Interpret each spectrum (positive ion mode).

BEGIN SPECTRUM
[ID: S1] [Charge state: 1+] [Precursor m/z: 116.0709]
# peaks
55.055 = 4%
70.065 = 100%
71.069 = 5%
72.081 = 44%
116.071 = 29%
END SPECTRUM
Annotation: Ion C5H10NO2+, likely [M+H]+ of C5H9NO2; structure open. Class: Carboxylic acids and derivatives. It comes off at 0.3 min.
Annotated peaks: 70.065 = C4H8N+ (CH2O2 lost); 72.081 = C4H10N+ (CO2 lost); 116.071 = C5H10NO2+ precursor
Structure candidates for C5H9NO2 [M+H]+, most likely first: Proline, O=C(O)C1CCCN1 (33%); 2-imino-3-methylbutanoic acid, CC(C)C(=N)C(=O)O (4%); 2-(prop-1-enylamino)acetic acid, CC=CNCC(=O)O (3%); none of these (60%)

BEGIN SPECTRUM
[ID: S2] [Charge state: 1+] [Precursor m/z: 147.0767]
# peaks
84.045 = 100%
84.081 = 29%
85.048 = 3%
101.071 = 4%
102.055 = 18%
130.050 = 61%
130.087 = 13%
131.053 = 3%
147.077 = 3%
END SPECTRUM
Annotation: [M+H]+ of Glutamine (C5H10N2O3); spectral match. OC(=N)CCC(N)C(=O)O Regioisomers cannot be ruled out by MS2. Compound class: Organic acids and derivatives / Carboxylic acids and derivatives. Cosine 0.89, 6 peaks. It comes off at 0.3 min.
Annotated peaks: 84.045 = C4H6NO+ (CH5NO2 lost); 101.071 = C4H9N2O+ (CH2O2 lost); 102.055 = C4H8NO2+ (CH3NO lost); 130.050 = C5H8NO3+ (NH3 lost); 147.077 = C5H11N2O3+ precursor

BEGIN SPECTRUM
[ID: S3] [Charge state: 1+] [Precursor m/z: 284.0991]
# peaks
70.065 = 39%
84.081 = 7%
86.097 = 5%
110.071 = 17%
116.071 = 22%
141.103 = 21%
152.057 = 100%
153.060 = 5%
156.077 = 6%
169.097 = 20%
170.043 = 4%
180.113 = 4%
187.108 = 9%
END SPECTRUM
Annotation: Ion C10H14N5O5+, likely [M+H]+ of C10H13N5O5; structure open. It comes off at 0.4 min.
Annotated peaks: 70.065 = C4H8N+; 84.081 = C5H10N+; 110.071 = C5H8N3+ (C5H6N2O5 lost); 116.071 = C5H10NO2+ (C5H4N4O3 lost); 141.103 = C7H13N2O+ (C3HN3O4 lost); 152.057 = C5H6N5O+ (C5H8O4 lost); 156.077 = C6H10N3O2+ (C4H4N2O3 lost); 169.097 = C8H13N2O2+ (C2HN3O3 lost); 180.113 = C9H14N3O+ (CN2O4 lost)
Structure candidates for C10H13N5O5 [M+H]+, most likely first: Guanosine, Nc1nc2c(ncn2C2OC(CO)C(O)C2O)c(=O)[nH]1 (11%); Crotonoside, Nc1nc(O)nc2c1ncn2C1OC(CO)C(O)C1O (3%); none of these (86%)

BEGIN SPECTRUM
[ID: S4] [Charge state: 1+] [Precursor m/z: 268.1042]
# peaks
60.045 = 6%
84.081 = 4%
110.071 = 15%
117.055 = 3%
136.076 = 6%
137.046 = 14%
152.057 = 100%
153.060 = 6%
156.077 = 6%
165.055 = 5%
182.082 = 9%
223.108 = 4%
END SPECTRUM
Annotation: Ion C10H14N5O4+, likely [M+H]+ of C10H13N5O4; structure open. Class: Purine nucleosides. It comes off at 0.4 min.
Annotated peaks: 60.045 = C2H6NO+; 84.081 = C5H10N+ (C5H4N4O4 lost); 110.071 = C5H8N3+ (C5H6N2O4 lost); 136.076 = C8H10NO+ (C2H4N4O3 lost); 137.046 = C5H5N4O+ (C5H9NO3 lost); 152.057 = C5H6N5O+ (C5H8O3 lost); 156.077 = C6H10N3O2+ (C4H4N2O2 lost)
Structure candidates for C10H13N5O4 [M+H]+, most likely first: 2'-Deoxyguanosine, N=c1nc(O)c2ncn(C3CC(O)C(CO)O3)c2[nH]1 (14%); none of these (86%)

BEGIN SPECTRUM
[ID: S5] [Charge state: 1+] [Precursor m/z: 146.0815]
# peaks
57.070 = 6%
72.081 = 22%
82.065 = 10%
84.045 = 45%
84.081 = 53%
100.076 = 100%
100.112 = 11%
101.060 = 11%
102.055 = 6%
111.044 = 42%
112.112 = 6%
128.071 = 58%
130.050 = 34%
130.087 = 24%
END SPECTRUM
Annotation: The ion is C6H12NO3+. It comes off at 0.4 min.
Annotated peaks: 57.070 = C4H9+ (C2H3NO3 lost); 72.081 = C4H10N+ (C2H2O3 lost); 82.065 = C5H8N+ (CH2O2 + H2O lost); 84.045 = C4H6NO+ (C2H6O2 lost); 84.081 = C5H10N+ (CH2O3 lost); 100.076 = C5H10NO+ (CH2O2 lost); 101.060 = C5H9O2+ (CH3NO lost); 102.055 = C4H8NO2+ (C2H4O lost); 111.044 = C6H7O2+ (H2O + NH3 lost); 128.071 = C6H10NO2+ (H2O lost); 130.050 = C5H8NO3+ (CH4 lost)

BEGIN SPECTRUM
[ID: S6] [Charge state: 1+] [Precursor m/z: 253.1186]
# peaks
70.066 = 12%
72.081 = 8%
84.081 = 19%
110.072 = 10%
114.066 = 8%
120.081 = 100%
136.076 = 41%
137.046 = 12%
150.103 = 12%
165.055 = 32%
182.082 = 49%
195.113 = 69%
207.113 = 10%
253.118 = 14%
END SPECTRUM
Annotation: Ion C12H17N2O4+, likely [M+H]+ of C12H16N2O4; structure open. It comes off at 0.5 min.
Annotated peaks: 70.066 = C4H8N+ (C8H9NO4 lost); 72.081 = C4H10N+ (C8H7NO4 lost); 84.081 = C5H10N+ (C7H7NO4 lost); 120.081 = C8H10N+ (C4H7NO4 lost); 136.076 = C8H10NO+ (C4H7NO3 lost); 165.055 = C9H9O3+ (C3H8N2O lost); 182.082 = C9H12NO3+ (C3H5NO lost); 195.113 = C10H15N2O2+ (C2H2O2 lost); 207.113 = C11H15N2O2+ (CH2O2 lost); 253.118 = C12H17N2O4+ precursor
Structure candidates for C12H16N2O4 [M+H]+, most likely first: CC(N)C(=O)NC(Cc1ccc(O)cc1)C(=O)O (47%); CNCC(=O)NC(Cc1ccc(O)cc1)C(=O)O (14%); none of these (39%)

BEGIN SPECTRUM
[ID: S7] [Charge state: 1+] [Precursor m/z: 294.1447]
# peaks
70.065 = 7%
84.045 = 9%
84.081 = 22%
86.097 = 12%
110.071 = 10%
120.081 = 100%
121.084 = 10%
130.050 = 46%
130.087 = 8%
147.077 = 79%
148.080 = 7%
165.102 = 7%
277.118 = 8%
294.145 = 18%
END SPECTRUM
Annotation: [M+H]+ of C14H19N3O4. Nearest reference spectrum Phe-Gln, C(=O)(NC(CCC(N)=O)C(=O)O)C(N)Cc1ccccc1; the fit is partial, so an isomer is as likely. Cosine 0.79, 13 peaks. It comes off at 0.5 min.
Annotated peaks: 84.045 = C4H6NO+; 84.081 = C5H10N+; 86.097 = C5H12N+; 120.081 = C8H10N+ (C6H10N2O4 lost); 130.050 = C5H8NO3+ (C9H12N2O lost); 130.087 = C6H12NO2+ (C8H8N2O2 lost); 147.077 = C5H11N2O3+ (C9H9NO lost); 165.102 = C9H13N2O+ (C5H7NO3 lost); 277.118 = C14H17N2O4+ (NH3 lost); 294.145 = C14H20N3O4+ precursor

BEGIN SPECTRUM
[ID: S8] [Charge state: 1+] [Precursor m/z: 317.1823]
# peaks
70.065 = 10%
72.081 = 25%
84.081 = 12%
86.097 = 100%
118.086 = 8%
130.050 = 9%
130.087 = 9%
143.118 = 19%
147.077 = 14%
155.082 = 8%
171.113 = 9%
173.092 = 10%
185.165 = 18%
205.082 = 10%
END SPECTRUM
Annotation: Ion C13H25N4O5+, likely [M+H]+ of C13H24N4O5; structure open. It comes off at 0.5 min.
Annotated peaks: 70.065 = C4H8N+; 72.081 = C4H10N+; 84.081 = C5H10N+; 86.097 = C5H12N+; 118.086 = C5H12NO2+ (C8H13N3O3 lost); 130.050 = C5H8NO3+ (C8H17N3O2 lost); 130.087 = C6H12NO2+ (C7H13N3O3 lost); 143.118 = C7H15N2O+ (C6H10N2O4 lost); 147.077 = C5H11N2O3+ (C8H14N2O2 lost); 155.082 = C7H11N2O2+ (C6H14N2O3 lost); 171.113 = C8H15N2O2+ (C5H10N2O3 lost); 173.092 = C7H13N2O3+ (C6H12N2O2 lost); 185.165 = C10H21N2O+ (C3H4N2O4 lost); 205.082 = C7H13N2O5+ (C6H12N2 lost)

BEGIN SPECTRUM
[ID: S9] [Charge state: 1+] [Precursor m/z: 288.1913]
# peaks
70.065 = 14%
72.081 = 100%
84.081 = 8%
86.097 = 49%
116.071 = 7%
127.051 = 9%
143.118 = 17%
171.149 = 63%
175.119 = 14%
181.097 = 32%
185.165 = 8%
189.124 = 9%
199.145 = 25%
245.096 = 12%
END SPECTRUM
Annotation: Ion C13H26N3O4+, likely [M+H]+ of C13H25N3O4; structure open. It comes off at 0.5 min.
Annotated peaks: 70.065 = C4H8N+; 72.081 = C4H10N+; 84.081 = C5H10N+; 86.097 = C5H12N+; 116.071 = C5H10NO2+ (C8H16N2O2 lost); 127.051 = C5H7N2O2+ (C8H19NO2 lost); 143.118 = C7H15N2O+ (C6H11NO3 lost); 171.149 = C9H19N2O+ (C4H7NO3 lost); 185.165 = C10H21N2O+ (C3H5NO3 lost); 189.124 = C8H17N2O3+ (C5H9NO lost); 199.145 = C10H19N2O2+ (C3H7NO2 lost)
Structure candidates for C13H25N3O4 [M+H]+, most likely first: Val-Val-Ala, CC(NC(=O)C(NC(=O)C(N)C(C)C)C(C)C)C(=O)O (27%); Val-Ala-Val, CC(NC(=O)C(N)C(C)C)C(=O)NC(C(=O)O)C(C)C (7%); none of these (66%)

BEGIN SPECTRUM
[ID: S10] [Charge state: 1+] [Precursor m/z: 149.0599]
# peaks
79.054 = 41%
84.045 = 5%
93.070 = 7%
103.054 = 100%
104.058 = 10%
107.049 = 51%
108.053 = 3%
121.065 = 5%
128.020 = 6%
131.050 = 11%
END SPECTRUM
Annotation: Ion C9H9O2+, likely [M+H]+ of C9H8O2; structure open. It comes off at 0.5 min.
Annotated peaks: 79.054 = C6H7+ (C3H2O2 lost); 93.070 = C7H9+ (C2O2 lost); 103.054 = C8H7+ (CH2O2 lost); 107.049 = C7H7O+ (C2H2O lost); 121.065 = C8H9O+ (CO lost); 131.050 = C9H7O+ (H2O lost)

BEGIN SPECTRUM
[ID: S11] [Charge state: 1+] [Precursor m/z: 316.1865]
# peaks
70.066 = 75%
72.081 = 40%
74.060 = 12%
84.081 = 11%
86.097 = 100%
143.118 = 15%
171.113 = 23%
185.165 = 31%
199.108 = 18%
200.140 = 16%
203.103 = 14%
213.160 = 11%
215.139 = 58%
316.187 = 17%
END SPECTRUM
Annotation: Ion C14H26N3O5+, likely [M+H]+ of C14H25N3O5; structure open. It comes off at 0.5 min.
Annotated peaks: 70.066 = C4H8N+; 72.081 = C4H10N+; 74.060 = C3H8NO+; 84.081 = C5H10N+; 86.097 = C5H12N+; 143.118 = C7H15N2O+ (C7H11NO4 lost); 171.113 = C8H15N2O2+ (C6H11NO3 lost); 185.165 = C10H21N2O+ (C4H5NO4 lost); 199.108 = C9H15N2O3+ (C5H11NO2 lost); 200.140 = C9H18N3O2+ (C5H8O3 lost); 203.103 = C8H15N2O4+ (C6H11NO lost); 213.160 = C11H21N2O2+ (C3H5NO3 lost); 215.139 = C10H19N2O3+ (C4H7NO2 lost); 316.187 = C14H26N3O5+ precursor

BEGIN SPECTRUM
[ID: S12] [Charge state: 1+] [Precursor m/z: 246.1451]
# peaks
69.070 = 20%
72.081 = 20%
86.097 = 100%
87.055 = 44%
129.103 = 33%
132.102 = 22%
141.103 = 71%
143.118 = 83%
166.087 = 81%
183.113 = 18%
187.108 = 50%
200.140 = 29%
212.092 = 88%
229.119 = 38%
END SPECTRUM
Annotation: Ion C10H20N3O4+, likely [M+H]+ of C10H19N3O4; structure open. It comes off at 0.5 min.
Annotated peaks: 69.070 = C5H9+ (C5H11N3O4 lost); 72.081 = C4H10N+ (C6H10N2O4 lost); 86.097 = C5H12N+ (C5H8N2O4 lost); 87.055 = C3H7N2O+ (C7H13NO3 lost); 129.103 = C6H13N2O+ (C4H7NO3 lost); 132.102 = C6H14NO2+ (C4H6N2O2 lost); 141.103 = C7H13N2O+ (C3H7NO3 lost); 143.118 = C7H15N2O+ (C3H5NO3 lost); 166.087 = C9H12NO2+ (CH8N2O2 lost); 183.113 = C9H15N2O2+ (CH5NO2 lost); 187.108 = C8H15N2O3+ (C2H5NO lost); 200.140 = C9H18N3O2+ (CH2O2 lost); 229.119 = C10H17N2O4+ (NH3 lost)

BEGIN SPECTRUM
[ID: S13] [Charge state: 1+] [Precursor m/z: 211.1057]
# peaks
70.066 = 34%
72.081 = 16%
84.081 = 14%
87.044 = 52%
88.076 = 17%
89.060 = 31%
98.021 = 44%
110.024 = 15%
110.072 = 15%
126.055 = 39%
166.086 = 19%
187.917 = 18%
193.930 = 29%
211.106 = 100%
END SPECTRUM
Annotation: Ion C8H16N2NaO3+, likely [M+Na]+ of C8H16N2O3; structure open. Class: Carboxylic acids and derivatives. Another ion of the same compound would help confirm this. It comes off at 0.5 min.
Annotated peaks: 70.066 = C4H8N+ (C4H8NNaO3 lost); 72.081 = C4H10N+ (C4H6NNaO3 lost); 84.081 = C5H10N+ (C3H6NNaO3 lost); 87.044 = C4H7O2+ (C4H9N2NaO lost); 88.076 = C4H10NO+ (C4H6NNaO2 lost); 89.060 = C4H9O2+ (C4H7N2NaO lost); 98.021 = C2H5NNaO2+ (C6H11NO lost); 110.024 = C5H4NO2+ (C3H12NNaO lost); 126.055 = C6H8NO2+ (C2H8NNaO lost); 211.106 = C8H16N2NaO3+ precursor

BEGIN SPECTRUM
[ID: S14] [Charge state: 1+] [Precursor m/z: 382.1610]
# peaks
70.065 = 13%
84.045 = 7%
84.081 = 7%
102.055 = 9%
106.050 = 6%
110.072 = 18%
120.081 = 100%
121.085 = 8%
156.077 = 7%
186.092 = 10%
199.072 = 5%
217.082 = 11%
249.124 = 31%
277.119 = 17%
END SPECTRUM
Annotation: Ion C17H24N3O7+, likely [M+H]+ of C17H23N3O7; structure open. It comes off at 0.6 min.
Annotated peaks: 70.065 = C4H8N+; 84.045 = C4H6NO+; 84.081 = C5H10N+; 102.055 = C4H8NO2+; 106.050 = C3H8NO3+; 110.072 = C5H8N3+; 120.081 = C8H10N+; 156.077 = C6H10N3O2+; 186.092 = C12H12NO+ (C5H12N2O6 lost); 199.072 = C8H11N2O4+ (C9H13NO3 lost); 217.082 = C8H13N2O5+ (C9H11NO2 lost); 249.124 = C13H17N2O3+ (C4H7NO4 lost); 277.119 = C14H17N2O4+ (C3H7NO3 lost)
Structure candidates for C17H23N3O7 [M+H]+, most likely first: Phe-Glu-Ser, NC(Cc1ccccc1)C(=O)NC(CCC(=O)O)C(=O)NC(CO)C(=O)O (24%); Glu-Phe-Ser, NC(CCC(=O)O)C(=O)NC(Cc1ccccc1)C(=O)NC(CO)C(=O)O (10%); none of these (66%)

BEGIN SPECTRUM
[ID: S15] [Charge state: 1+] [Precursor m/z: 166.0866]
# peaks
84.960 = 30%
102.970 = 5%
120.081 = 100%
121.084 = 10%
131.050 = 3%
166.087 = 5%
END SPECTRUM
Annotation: The ion is C9H12NO2+. Possibly formed in the source. It comes off at 0.6 min.
Annotated peaks: 120.081 = C8H10N+ (CH2O2 lost); 166.087 = C9H12NO2+ precursor

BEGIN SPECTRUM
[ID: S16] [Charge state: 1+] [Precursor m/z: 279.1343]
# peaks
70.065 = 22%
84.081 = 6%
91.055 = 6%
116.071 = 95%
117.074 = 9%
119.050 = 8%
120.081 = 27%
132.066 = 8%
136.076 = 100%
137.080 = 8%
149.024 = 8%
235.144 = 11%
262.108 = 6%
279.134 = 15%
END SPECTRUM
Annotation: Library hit: tyrosyl-proline; C14H18N2O4; [M+H]+; NC(Cc1ccc(O)cc1)C(=O)N1CCCC1C(=O)O. Class: Organic acids and derivatives / Carboxylic acids and derivatives. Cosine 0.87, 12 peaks. It comes off at 0.7 min.
Annotated peaks: 70.065 = C4H8N+ pyrrolinium (proline/pyrrolidine immonium); 84.081 = C5H10N+ (C9H9NO4 lost); 91.055 = C7H7+ benzyl/tropylium; 116.071 = C5H10NO2+ (piece *N1CCCC1C(=O)O); 119.050 = C8H7O+ (C6H12N2O3 lost); 120.081 = C8H10N+ phenylalanine immonium; 136.076 = C8H10NO+ tyrosine immonium; 149.024 = C8H5O3+ (C6H14N2O lost); 262.108 = C14H16NO4+ (NH3 lost); 279.134 = C14H19N2O4+ precursor

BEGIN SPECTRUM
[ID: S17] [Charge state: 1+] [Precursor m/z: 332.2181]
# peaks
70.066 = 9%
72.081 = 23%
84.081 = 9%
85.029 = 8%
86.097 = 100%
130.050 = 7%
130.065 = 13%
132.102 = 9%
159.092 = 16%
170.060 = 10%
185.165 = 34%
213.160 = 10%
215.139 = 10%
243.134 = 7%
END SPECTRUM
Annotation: Ion C15H30N3O5+, likely [M+H]+ of C15H29N3O5; structure open. It comes off at 0.7 min.
Annotated peaks: 70.066 = C4H8N+; 72.081 = C4H10N+; 84.081 = C5H10N+; 85.029 = C4H5O2+; 86.097 = C5H12N+; 130.050 = C5H8NO3+; 130.065 = C9H8N+; 132.102 = C6H14NO2+; 159.092 = C10H11N2+ (C5H19NO5 lost); 170.060 = C11H8NO+ (C4H22N2O4 lost); 185.165 = C10H21N2O+ (C5H9NO4 lost); 213.160 = C11H21N2O2+ (C4H9NO3 lost); 215.139 = C10H19N2O3+ (C5H11NO2 lost); 243.134 = C11H19N2O4+ (C4H11NO lost)

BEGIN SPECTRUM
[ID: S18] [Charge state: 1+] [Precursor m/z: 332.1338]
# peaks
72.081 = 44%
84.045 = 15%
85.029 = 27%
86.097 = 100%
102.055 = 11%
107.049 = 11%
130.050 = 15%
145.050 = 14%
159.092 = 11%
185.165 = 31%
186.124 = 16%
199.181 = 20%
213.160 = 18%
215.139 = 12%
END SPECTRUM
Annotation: The ion is C14H22NO8+. It comes off at 0.8 min.
Annotated peaks: 85.029 = C4H5O2+; 107.049 = C7H7O+; 145.050 = C6H9O4+ (C8H13NO4 lost)

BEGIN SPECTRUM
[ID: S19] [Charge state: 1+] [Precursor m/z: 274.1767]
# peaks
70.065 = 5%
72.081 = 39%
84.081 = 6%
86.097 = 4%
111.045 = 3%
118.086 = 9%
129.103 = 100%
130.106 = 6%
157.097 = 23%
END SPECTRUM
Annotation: Ion C12H24N3O4+, likely [M+H]+ of C12H23N3O4; structure open. It comes off at 0.8 min.
Annotated peaks: 70.065 = C4H8N+; 72.081 = C4H10N+; 84.081 = C5H10N+ (C7H14N2O4 lost); 118.086 = C5H12NO2+ (C7H12N2O2 lost); 129.103 = C6H13N2O+ (C6H11NO3 lost); 157.097 = C7H13N2O2+ (C5H11NO2 lost)
Structure candidates for C12H23N3O4 [M+H]+, most likely first: Gly-Val-Val, CC(C)C(NC(=O)C(NC(=O)CN)C(C)C)C(=O)O (45%); Val-Gly-Val, CC(C)C(N)C(=O)NCC(=O)NC(C(=O)O)C(C)C (5%); none of these (50%)

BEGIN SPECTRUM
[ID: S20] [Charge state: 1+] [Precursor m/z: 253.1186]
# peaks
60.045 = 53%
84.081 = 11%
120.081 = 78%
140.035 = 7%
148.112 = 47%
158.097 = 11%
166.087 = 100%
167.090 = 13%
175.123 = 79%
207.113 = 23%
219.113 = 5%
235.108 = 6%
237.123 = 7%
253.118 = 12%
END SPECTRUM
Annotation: [M+H]+ of C12H16N2O4. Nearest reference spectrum Ser-phe, c1ccc(CC(NC(=O)C(N)CO)C(=O)O)cc1; the fit is partial, so an isomer is as likely. It comes off at 0.8 min.
Annotated peaks: 60.045 = C2H6NO+ (C10H11NO3 lost); 84.081 = C5H10N+ (C7H7NO4 lost); 120.081 = C8H10N+ (C4H7NO4 lost); 166.087 = C9H12NO2+ (C3H5NO2 lost); 207.113 = C11H15N2O2+ (CH2O2 lost); 235.108 = C12H15N2O3+ (H2O lost); 253.118 = C12H17N2O4+ precursor

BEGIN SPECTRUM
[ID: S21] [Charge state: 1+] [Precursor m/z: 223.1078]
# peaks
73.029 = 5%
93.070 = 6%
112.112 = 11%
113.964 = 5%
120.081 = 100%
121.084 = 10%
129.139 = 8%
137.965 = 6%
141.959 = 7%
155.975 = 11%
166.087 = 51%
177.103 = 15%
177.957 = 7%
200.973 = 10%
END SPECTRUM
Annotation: [M+H]+ of C11H14N2O3. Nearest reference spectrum Glycyl-L-phenylalanine, C(=O)(O)C(Cc1ccccc1)NC(=O)CN; the fit is partial, so an isomer is as likely. It comes off at 0.9 min.
Annotated peaks: 93.070 = C7H9+ (C4H6N2O3 lost); 120.081 = C8H10N+ (C3H5NO3 lost); 166.087 = C9H12NO2+ (C2H3NO lost); 177.103 = C10H13N2O+ (CH2O2 lost)

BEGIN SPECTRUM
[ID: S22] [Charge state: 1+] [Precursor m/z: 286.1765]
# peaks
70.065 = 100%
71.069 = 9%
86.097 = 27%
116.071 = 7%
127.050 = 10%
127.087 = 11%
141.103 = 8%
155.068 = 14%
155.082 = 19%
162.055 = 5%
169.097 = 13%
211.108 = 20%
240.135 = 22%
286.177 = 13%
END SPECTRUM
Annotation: Ion C13H24N3O4+, likely [M+H]+ of C13H23N3O4; structure open. It comes off at 1.2 min.
Annotated peaks: 70.065 = C4H8N+; 86.097 = C5H12N+; 116.071 = C5H10NO2+ (C8H14N2O2 lost); 127.050 = C5H7N2O2+ (C8H17NO2 lost); 127.087 = C6H11N2O+ (C7H13NO3 lost); 141.103 = C7H13N2O+ (C6H11NO3 lost); 155.082 = C7H11N2O2+ (C6H13NO2 lost); 169.097 = C8H13N2O2+ (C5H11NO2 lost); 211.108 = C10H15N2O3+ (C3H9NO lost); 240.135 = C11H18N3O3+ (C2H6O lost); 286.177 = C13H24N3O4+ precursor

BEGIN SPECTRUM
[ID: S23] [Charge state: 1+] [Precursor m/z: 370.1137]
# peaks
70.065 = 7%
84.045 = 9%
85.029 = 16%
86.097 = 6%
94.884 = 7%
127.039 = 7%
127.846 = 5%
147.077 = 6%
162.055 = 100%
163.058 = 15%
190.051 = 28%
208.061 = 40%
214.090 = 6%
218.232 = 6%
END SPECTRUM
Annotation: Ion C16H20NO9+, likely [M+H]+ of C16H19NO9; structure open. It comes off at 1.5 min.
Annotated peaks: 70.065 = C4H8N+; 84.045 = C4H6NO+; 85.029 = C4H5O2+; 86.097 = C5H12N+; 127.039 = C6H7O3+; 162.055 = C9H8NO2+; 190.051 = C10H8NO3+ (C6H12O6 lost); 208.061 = C10H10NO4+ (C6H10O5 lost)
Structure candidates for C16H19NO9 [M+H]+, most likely first: 7-hydroxy-2-oxindole-3-acetic acid beta-glucoside, O=C(O)CC1C(=O)Nc2c(OC3OC(CO)C(O)C(O)C3O)cccc21 (14%); none of these (86%)

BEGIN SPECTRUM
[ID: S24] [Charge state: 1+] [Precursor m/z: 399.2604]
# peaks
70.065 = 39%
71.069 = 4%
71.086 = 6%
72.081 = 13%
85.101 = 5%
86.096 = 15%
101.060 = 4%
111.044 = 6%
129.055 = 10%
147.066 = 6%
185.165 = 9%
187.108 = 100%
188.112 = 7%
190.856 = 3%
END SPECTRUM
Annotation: Ion C19H35N4O5+, likely [M+H]+ of C19H34N4O5; structure open. Class: Polypeptides. It comes off at 1.6 min.
Annotated peaks: 70.065 = C4H8N+; 71.086 = C5H11+; 72.081 = C4H10N+; 85.101 = C6H13+; 86.096 = C5H12N+; 111.044 = C6H7O2+; 129.055 = C6H9O3+; 147.066 = C6H11O4+; 185.165 = C10H21N2O+; 187.108 = C8H15N2O3+
Structure candidates for C19H34N4O5 [M+H]+, most likely first: CC(C)CC(N)C(=O)NC(C(=O)N1CCCC1C(=O)NC(C)C(=O)O)C(C)C (in silico) (6%); CCC(C)C(N)C(=O)NC(C(=O)N1CCCC1C(=O)NC(C)C(=O)O)C(C)C (in silico) (4%); CCC(C)C(NC(=O)C(N)C(C)C)C(=O)N1CCCC1C(=O)NC(C)C(=O)O (in silico) (4%); none of these (86%)

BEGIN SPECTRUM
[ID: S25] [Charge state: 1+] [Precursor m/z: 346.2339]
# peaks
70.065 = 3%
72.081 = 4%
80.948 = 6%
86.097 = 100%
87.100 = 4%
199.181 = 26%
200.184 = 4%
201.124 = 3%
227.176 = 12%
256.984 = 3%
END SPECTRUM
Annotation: Ion C16H32N3O5+, likely [M+H]+ of C16H31N3O5; structure open. Class: Polypeptides. It comes off at 1.7 min.
Annotated peaks: 72.081 = C4H10N+; 86.097 = C5H12N+; 199.181 = C11H23N2O+ (C5H9NO4 lost); 227.176 = C12H23N2O2+ (C4H9NO3 lost)

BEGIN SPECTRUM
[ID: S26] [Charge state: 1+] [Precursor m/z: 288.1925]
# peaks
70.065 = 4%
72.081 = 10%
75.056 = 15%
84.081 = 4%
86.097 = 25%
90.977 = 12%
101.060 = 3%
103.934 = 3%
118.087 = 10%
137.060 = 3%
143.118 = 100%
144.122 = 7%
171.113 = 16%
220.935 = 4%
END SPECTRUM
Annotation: Ion C13H26N3O4+, likely [M+H]+ of C13H25N3O4; structure open. It comes off at 1.9 min.
Annotated peaks: 72.081 = C4H10N+; 75.056 = C2H7N2O+; 86.097 = C5H12N+; 118.087 = C5H12NO2+ (C8H14N2O2 lost); 143.118 = C7H15N2O+ (C6H11NO3 lost); 171.113 = C8H15N2O2+ (C5H11NO2 lost)
Structure candidates for C13H25N3O4 [M+H]+, most likely first: Gly-Ile-Val, CCC(C)C(NC(=O)CN)C(=O)NC(C(=O)O)C(C)C (23%); Gly-Leu-Val, CC(C)CC(NC(=O)CN)C(=O)NC(C(=O)O)C(C)C (7%); none of these (70%)

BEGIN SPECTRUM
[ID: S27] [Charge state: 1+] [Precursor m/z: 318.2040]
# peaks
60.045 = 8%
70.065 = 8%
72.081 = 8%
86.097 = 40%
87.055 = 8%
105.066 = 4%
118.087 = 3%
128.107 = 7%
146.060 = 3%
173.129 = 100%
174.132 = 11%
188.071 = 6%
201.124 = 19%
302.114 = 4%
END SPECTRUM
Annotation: Ion C14H28N3O5+, likely [M+H]+ of C14H27N3O5; structure open. Class: Carboxylic acids and derivatives. It comes off at 1.9 min.
Annotated peaks: 60.045 = C2H6NO+; 70.065 = C4H8N+; 72.081 = C4H10N+; 86.097 = C5H12N+; 87.055 = C3H7N2O+; 105.066 = C3H9N2O2+; 128.107 = C7H14NO+ (C7H14N2O4 lost); 173.129 = C8H17N2O2+ (C6H11NO3 lost); 201.124 = C9H17N2O3+ (C5H11NO2 lost)
Structure candidates for C14H27N3O5 [M+H]+, most likely first: Ser-Ile-Val, CCC(C)C(NC(=O)C(N)CO)C(=O)NC(C(=O)O)C(C)C (35%); Ser-Leu-Val, CC(C)CC(NC(=O)C(N)CO)C(=O)NC(C(=O)O)C(C)C (11%); none of these (54%)

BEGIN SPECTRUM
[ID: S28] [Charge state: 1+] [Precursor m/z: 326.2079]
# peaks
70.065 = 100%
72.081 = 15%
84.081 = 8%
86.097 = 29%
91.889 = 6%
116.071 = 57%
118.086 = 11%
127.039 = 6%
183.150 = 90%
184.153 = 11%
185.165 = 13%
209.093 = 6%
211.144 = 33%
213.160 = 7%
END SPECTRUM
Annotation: Ion C16H28N3O4+, likely [M+H]+ of C16H27N3O4; structure open. Class: Carboxylic acids and derivatives. It comes off at 1.9 min.
Annotated peaks: 70.065 = C4H8N+; 72.081 = C4H10N+; 84.081 = C5H10N+; 86.097 = C5H12N+; 116.071 = C5H10NO2+; 118.086 = C5H12NO2+; 127.039 = C6H7O3+ (C10H21N3O lost); 183.150 = C10H19N2O+ (C6H9NO3 lost); 185.165 = C10H21N2O+ (C6H7NO3 lost); 209.093 = C10H13N2O3+ (C6H15NO lost); 211.144 = C11H19N2O2+ (C5H9NO2 lost); 213.160 = C11H21N2O2+ (C5H7NO2 lost)
Structure candidates for C16H27N3O4 [M+H]+, most likely first: Pro-Leu-Pro, CC(C)CC(NC(=O)C1CCCN1)C(=O)N1CCCC1C(=O)O (21%); Pro-Ile-Pro, CCC(C)C(NC(=O)C1CCCN1)C(=O)N1CCCC1C(=O)O (18%); none of these (61%)

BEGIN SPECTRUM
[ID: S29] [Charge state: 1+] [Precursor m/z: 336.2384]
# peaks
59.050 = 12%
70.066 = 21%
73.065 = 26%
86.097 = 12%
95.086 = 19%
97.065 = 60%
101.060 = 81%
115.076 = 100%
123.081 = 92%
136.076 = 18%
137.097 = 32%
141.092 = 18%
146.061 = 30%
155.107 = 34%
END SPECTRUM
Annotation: The ion is C16H34NO6+. It comes off at 2.0 min.
Annotated peaks: 59.050 = C3H7O+; 73.065 = C4H9O+; 95.086 = C7H11+; 97.065 = C6H9O+; 101.060 = C5H9O2+; 115.076 = C6H11O2+; 123.081 = C8H11O+; 137.097 = C9H13O+ (C7H21NO5 lost); 141.092 = C8H13O2+ (C8H21NO4 lost); 155.107 = C9H15O2+ (C7H19NO4 lost)

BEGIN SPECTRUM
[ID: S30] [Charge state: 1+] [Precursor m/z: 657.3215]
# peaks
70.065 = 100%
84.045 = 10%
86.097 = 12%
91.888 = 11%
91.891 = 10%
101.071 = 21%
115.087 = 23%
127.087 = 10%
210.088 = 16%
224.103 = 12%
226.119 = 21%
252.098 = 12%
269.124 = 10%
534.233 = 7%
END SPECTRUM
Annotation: Ion C27H45N8O11+, likely [M+H]+ of C27H44N8O11; structure open. Class: Polypeptides. It comes off at 2.1 min.
Annotated peaks: 70.065 = C4H8N+; 84.045 = C4H6NO+; 86.097 = C5H12N+; 101.071 = C4H9N2O+; 115.087 = C5H11N2O+; 127.087 = C6H11N2O+; 210.088 = C9H12N3O3+; 224.103 = C10H14N3O3+; 226.119 = C10H16N3O3+; 252.098 = C11H14N3O4+

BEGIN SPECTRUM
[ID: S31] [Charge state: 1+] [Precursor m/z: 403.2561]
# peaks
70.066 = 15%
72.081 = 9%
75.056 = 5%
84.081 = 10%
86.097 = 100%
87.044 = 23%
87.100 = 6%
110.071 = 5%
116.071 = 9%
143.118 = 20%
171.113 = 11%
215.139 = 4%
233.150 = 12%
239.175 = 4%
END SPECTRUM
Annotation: Ion C18H35N4O6+, likely [M+H]+ of C18H34N4O6; structure open. It comes off at 2.3 min.
Annotated peaks: 70.066 = C4H8N+; 72.081 = C4H10N+; 75.056 = C2H7N2O+; 84.081 = C5H10N+; 86.097 = C5H12N+; 87.044 = C4H7O2+; 110.071 = C5H8N3+; 116.071 = C5H10NO2+; 143.118 = C7H15N2O+; 171.113 = C8H15N2O2+; 233.150 = C10H21N2O4+ (C8H14N2O2 lost)

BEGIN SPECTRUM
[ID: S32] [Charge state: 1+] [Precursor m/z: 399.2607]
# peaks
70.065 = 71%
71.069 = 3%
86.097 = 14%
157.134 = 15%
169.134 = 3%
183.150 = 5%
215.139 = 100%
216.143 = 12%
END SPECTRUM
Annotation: Ion C19H35N4O5+, likely [M+H]+ of C19H34N4O5; structure open. Class: Polypeptides. It comes off at 2.4 min.
Annotated peaks: 70.065 = C4H8N+; 86.097 = C5H12N+; 157.134 = C8H17N2O+; 183.150 = C10H19N2O+; 215.139 = C10H19N2O3+ (C9H16N2O2 lost)
Structure candidates for C19H34N4O5 [M+H]+, most likely first: CCC(C)C(NC(=O)C(C)N)C(=O)N1CCCC1C(=O)NC(C(=O)O)C(C)C (in silico) (13%); none of these (87%)

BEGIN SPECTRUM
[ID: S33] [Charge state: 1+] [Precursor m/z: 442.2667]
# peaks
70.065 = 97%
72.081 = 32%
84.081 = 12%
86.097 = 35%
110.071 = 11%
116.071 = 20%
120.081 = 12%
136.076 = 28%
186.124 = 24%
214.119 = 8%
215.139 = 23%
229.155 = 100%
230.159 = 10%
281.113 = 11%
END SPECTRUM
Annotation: Ion C20H36N5O6+, likely [M+H]+ of C20H35N5O6; structure open. It comes off at 2.4 min.
Annotated peaks: 70.065 = C4H8N+; 72.081 = C4H10N+; 84.081 = C5H10N+; 86.097 = C5H12N+; 110.071 = C5H8N3+; 116.071 = C5H10NO2+; 120.081 = C8H10N+; 136.076 = C8H10NO+; 186.124 = C8H16N3O2+; 214.119 = C9H16N3O3+; 215.139 = C10H19N2O3+; 229.155 = C11H21N2O3+; 281.113 = C13H17N2O5+ (C7H19N3O lost)
Structure candidates for C20H35N5O6 [M+H]+, most likely first: CCC(C)C(NC(=O)C1CCCN1C(=O)C(NC(=O)C(N)CC(N)=O)C(C)C)C(=O)O (in silico) (10%); CC(C)CC(NC(=O)C1CCCN1C(=O)C(NC(=O)C(N)CC(N)=O)C(C)C)C(=O)O (in silico) (5%); none of these (85%)

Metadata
Source: Mus musculus
Instrument: Q Exactive
Material: feces
Treatment: mono-colonized with Clostridium ramosum
Project: Mono-Colonized GF Reporter Mice
MassIVE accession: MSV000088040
